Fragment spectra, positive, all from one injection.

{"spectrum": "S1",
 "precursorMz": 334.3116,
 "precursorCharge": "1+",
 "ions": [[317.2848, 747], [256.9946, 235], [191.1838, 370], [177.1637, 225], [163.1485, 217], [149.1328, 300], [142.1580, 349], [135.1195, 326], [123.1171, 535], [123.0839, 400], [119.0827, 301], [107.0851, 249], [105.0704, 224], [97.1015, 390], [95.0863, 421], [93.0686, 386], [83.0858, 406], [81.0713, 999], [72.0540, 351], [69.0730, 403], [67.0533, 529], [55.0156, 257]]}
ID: Composition C22H40NO+; not identified further. Elutes at 17.5 min.
Peaks: 67.0533 C5H7+; 81.0713 C6H9+; 83.0858 C6H11+; 95.0863 C7H11+; 97.1015 C7H13+; 105.0704 C8H9+; 107.0851 C8H11+; 123.1171 C9H15+; 142.1580 C9H20N+; 149.1328 C11H17+; 163.1485 C12H19+; 177.1637 C13H21+; 317.2848 C22H37O+ (NH3 lost)

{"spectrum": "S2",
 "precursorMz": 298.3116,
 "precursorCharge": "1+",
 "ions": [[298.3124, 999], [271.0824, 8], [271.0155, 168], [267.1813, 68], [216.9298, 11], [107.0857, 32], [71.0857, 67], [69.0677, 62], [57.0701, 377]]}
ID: Composition C19H40NO+; not identified further. Elutes at 17.8 min.
Peaks: 57.0701 C4H9+; 71.0857 C5H11+; 107.0857 C8H11+; 298.3124 C19H40NO+ (precursor)

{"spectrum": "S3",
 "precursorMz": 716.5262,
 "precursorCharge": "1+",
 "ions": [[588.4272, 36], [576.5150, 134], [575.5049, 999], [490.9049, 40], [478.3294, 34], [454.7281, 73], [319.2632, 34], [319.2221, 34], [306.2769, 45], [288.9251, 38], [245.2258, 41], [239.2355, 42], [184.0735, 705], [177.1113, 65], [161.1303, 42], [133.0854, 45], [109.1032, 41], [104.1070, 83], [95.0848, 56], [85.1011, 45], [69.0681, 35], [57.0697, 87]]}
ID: Composition C39H75NO8P+; not identified further. Class: Glycerophospholipids. Elutes at 16.6 min.
Peaks: 57.0697 C4H9+; 85.1011 C6H13+; 95.0848 C7H11+; 104.1070 C5H14NO+; 184.0735 C5H15NO4P+; 239.2355 C16H31O+; 245.2258 C18H29+; 575.5049 C37H67O4+; 576.5150 C33H71NO4P+

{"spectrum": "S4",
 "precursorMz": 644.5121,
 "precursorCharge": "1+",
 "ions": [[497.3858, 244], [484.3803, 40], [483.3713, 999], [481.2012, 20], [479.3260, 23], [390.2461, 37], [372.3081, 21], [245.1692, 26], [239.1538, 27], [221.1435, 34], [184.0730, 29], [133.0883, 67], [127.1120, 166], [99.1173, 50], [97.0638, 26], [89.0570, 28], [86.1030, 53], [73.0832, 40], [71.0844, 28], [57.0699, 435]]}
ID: Ion C36H70NO8+, likely [M+NH4]+ of C36H66O8; structure open. Elutes at 17.6 min.
Structure candidates for C36H66O8 [M+NH4]+, most likely first: 2,3,4-tris(2-ethylhexanoyloxy)butyl 2-ethylhexanoate, CCCCC(CC)C(=O)OCC(OC(=O)C(CC)CCCC)C(COC(=O)C(CC)CCCC)OC(=O)C(CC)CCCC, p=0.19; CCCCC(CC)C(=O)OCC(COC(=O)C(CC)CCC)(COC(=O)C(CC)CCCC)COC(=O)C(CC)CCCC (in silico), p=0.16; not listed, p=0.65
Peaks: 57.0699 C4H9+; 99.1173 C7H15+; 127.1120 C8H15O+; 483.3713 C28H51O6+; 497.3858 C29H53O6+

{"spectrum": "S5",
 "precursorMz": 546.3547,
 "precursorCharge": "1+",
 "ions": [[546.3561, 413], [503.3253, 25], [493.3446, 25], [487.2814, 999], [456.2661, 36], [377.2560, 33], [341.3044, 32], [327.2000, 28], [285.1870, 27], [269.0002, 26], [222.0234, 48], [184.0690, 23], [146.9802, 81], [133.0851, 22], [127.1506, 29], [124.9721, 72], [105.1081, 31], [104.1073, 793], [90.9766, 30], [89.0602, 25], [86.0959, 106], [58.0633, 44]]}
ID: [M+Na]+ of LPC 18:0, C26H54NO7P; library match, given at the level the spectrum supports. Class: lysophosphatidylcholine. Elutes at 16.9 min.
Peaks: 86.0959 C5H12N+; 104.1073 C5H14NO+; 341.3044 C21H41O3+; 487.2814 C23H45NaO7P+ (C3H9N lost); 546.3561 C26H54NNaO7P+ (precursor)

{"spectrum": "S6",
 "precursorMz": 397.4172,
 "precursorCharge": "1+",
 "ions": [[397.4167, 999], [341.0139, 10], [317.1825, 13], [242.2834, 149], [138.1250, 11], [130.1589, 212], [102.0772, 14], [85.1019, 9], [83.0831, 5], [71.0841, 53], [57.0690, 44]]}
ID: Ion C25H53N2O+, likely [M+H]+ of C25H52N2O; structure open. Class: Organic carbonic acids and derivatives. Elutes at 16.6 min.
Structure candidates for C25H52N2O [M+H]+, most likely first: CCCCCCCCCCCCCCCCNC(=O)NCCCCCCCC (in silico), p=0.21; 1,1,3-tris(2-ethylhexyl)urea, CCCCC(CC)CNC(=O)N(CC(CC)CCCC)CC(CC)CCCC, p=0.04; not listed, p=0.75
Peaks: 57.0690 C4H9+; 85.1019 C6H13+; 130.1589 C8H20N+; 242.2834 C16H36N+; 397.4167 C25H53N2O+ (precursor)

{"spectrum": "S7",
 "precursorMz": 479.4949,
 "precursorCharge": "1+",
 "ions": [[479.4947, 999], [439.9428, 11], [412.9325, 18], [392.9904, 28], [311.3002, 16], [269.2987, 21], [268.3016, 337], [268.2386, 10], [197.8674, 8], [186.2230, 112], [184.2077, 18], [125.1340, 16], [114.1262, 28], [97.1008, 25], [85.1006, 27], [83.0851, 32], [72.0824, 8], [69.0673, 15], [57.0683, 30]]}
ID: Ion C31H63N2O+, likely [M+H]+ of C31H62N2O; structure open. Elutes at 17.8 min.
Structure candidates for C31H62N2O [M+H]+, most likely first: CCCCCCCCC=CCCCCCCCCNC(=O)NCCCCCCCCCCCC (in silico), p=0.18; not listed, p=0.82
Peaks: 83.0851 C6H11+; 85.1006 C6H13+; 97.1008 C7H13+; 125.1340 C9H17+; 184.2077 C12H26N+; 186.2230 C12H28N+; 268.3016 C18H38N+; 479.4947 C31H63N2O+ (precursor)

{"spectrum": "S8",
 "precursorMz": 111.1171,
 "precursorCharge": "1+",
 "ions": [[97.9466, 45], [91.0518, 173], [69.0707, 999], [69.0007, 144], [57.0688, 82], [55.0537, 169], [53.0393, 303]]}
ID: Composition C8H15+; not identified further. Elutes at 16.4 min.
Peaks: 53.0393 C4H5+ (C4H10 lost); 55.0537 C4H7+ (C4H8 lost); 57.0688 C4H9+ (C4H6 lost); 69.0707 C5H9+ (C3H6 lost)

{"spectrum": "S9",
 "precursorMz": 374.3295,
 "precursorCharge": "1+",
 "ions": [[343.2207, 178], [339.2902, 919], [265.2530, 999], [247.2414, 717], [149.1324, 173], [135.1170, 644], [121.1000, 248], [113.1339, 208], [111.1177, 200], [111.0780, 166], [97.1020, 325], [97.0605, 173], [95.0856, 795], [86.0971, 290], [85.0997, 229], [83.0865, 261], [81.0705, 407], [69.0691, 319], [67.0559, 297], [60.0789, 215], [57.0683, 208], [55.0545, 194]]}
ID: Composition C21H44NO4+; not identified further. Class: Glycerolipids. Elutes at 16.4 min.
Peaks: 55.0545 C4H7+; 69.0691 C5H9+; 81.0705 C6H9+; 83.0865 C6H11+; 95.0856 C7H11+; 97.1020 C7H13+; 111.1177 C8H15+; 113.1339 C8H17+; 135.1170 C10H15+; 149.1324 C11H17+; 247.2414 C18H31+; 265.2530 C18H33O+; 339.2902 C21H39O3+ (H2O + NH3 lost)

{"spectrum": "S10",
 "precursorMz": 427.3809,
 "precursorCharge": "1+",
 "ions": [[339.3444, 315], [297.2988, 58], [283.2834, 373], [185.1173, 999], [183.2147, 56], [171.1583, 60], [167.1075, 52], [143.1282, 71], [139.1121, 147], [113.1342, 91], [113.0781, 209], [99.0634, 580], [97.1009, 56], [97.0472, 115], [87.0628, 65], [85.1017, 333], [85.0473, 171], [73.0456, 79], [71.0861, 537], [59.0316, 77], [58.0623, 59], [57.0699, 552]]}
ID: Ion C26H51O4+, likely [M+H]+ of C26H50O4; structure open. Class: Fatty Acyls. Elutes at 17.1 min.
Peaks: 57.0699 C4H9+; 71.0861 C5H11+; 85.1017 C6H13+; 97.1009 C7H13+; 139.1121 C9H15O+; 167.1075 C10H15O2+; 185.1173 C10H17O3+

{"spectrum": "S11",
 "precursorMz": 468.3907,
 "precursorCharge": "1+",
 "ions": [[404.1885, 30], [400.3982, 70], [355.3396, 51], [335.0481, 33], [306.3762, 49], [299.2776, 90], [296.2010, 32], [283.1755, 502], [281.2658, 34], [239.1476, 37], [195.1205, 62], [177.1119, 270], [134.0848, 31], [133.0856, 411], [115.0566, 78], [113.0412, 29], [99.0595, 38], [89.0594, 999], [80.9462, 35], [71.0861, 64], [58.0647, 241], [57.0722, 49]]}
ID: Composition C24H54NO7+; not identified further. Class: Organooxygen compounds. Elutes at 17.3 min.
Peaks: 71.0861 C5H11+; 283.1755 C12H27O7+

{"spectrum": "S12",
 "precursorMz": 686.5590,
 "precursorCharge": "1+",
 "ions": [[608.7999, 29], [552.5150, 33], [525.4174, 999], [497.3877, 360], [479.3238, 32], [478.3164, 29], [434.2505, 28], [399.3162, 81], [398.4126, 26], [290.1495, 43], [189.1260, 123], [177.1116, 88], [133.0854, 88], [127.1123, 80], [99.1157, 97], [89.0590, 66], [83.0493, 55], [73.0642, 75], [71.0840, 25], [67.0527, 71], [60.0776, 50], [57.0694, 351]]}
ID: Ion C39H76NO8+, likely [M+NH4]+ of C39H72O8; structure open. Elutes at 17.7 min.
Structure candidates for C39H72O8 [M+NH4]+, most likely first: CCCCCCCCCC(=O)OCC(COC(=O)C(CC)CCCC)(COC(=O)C(CC)CCCC)COC(=O)C(CC)CCCC (in silico), p=0.13; not listed, p=0.87
Peaks: 57.0694 C4H9+; 73.0642 C4H9O+; 83.0493 C5H7O+; 99.1157 C7H15+; 127.1123 C8H15O+; 497.3877 C29H53O6+; 525.4174 C31H57O6+

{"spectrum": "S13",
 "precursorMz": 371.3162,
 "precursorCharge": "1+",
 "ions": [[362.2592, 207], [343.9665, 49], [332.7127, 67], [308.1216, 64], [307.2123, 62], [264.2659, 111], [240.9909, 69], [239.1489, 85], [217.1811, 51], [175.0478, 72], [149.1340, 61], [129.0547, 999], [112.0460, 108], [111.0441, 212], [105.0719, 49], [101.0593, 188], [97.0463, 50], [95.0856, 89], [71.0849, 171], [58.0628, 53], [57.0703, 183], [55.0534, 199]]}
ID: Composition C22H43O4+; not identified further. Elutes at 15.9 min.
Peaks: 55.0534 C4H7+; 57.0703 C4H9+; 71.0849 C5H11+; 95.0856 C7H11+; 101.0593 C5H9O2+; 111.0441 C6H7O2+; 129.0547 C6H9O3+; 149.1340 C11H17+; 217.1811 C12H25O3+

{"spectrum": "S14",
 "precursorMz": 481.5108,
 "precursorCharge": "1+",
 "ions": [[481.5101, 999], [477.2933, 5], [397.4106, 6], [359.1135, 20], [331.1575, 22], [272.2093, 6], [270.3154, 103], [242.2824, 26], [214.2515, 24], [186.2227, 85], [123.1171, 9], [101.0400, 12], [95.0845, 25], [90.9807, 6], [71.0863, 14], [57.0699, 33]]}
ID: Composition C31H65N2O+; not identified further. Elutes at 16.2 min.
Structure candidates for C31H64N2O [M+H]+, most likely first: 1-dodecyl-3-octadecylurea, CCCCCCCCCCCCCCCCCCNC(=O)NCCCCCCCCCCCC, p=0.30; not listed, p=0.70
Peaks: 57.0699 C4H9+; 71.0863 C5H11+; 95.0845 C7H11+; 123.1171 C9H15+; 186.2227 C12H28N+; 270.3154 C18H40N+; 481.5101 C31H65N2O+ (precursor)

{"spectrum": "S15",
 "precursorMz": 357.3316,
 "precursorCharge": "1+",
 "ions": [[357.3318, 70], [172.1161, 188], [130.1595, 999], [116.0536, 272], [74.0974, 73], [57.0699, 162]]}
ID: Ion C21H45N2S+, likely [M+H]+ of C21H44N2S; structure open. Class: Thioureas. Elutes at 17.5 min.
Structure candidates for C21H44N2S [M+H]+, most likely first: CCCCCCCCCCCCNC(=S)N(CCCC)CCCC (in silico), p=0.22; not listed, p=0.78
Peaks: 57.0699 C4H9+; 74.0974 C4H12N+; 116.0536 C5H10NS+; 130.1595 C8H20N+; 172.1161 C9H18NS+; 357.3318 C21H45N2S+ (precursor)

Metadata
Mass spectrometer: 6545 Q-TOF LC/MS
Run type: blank
Dataset: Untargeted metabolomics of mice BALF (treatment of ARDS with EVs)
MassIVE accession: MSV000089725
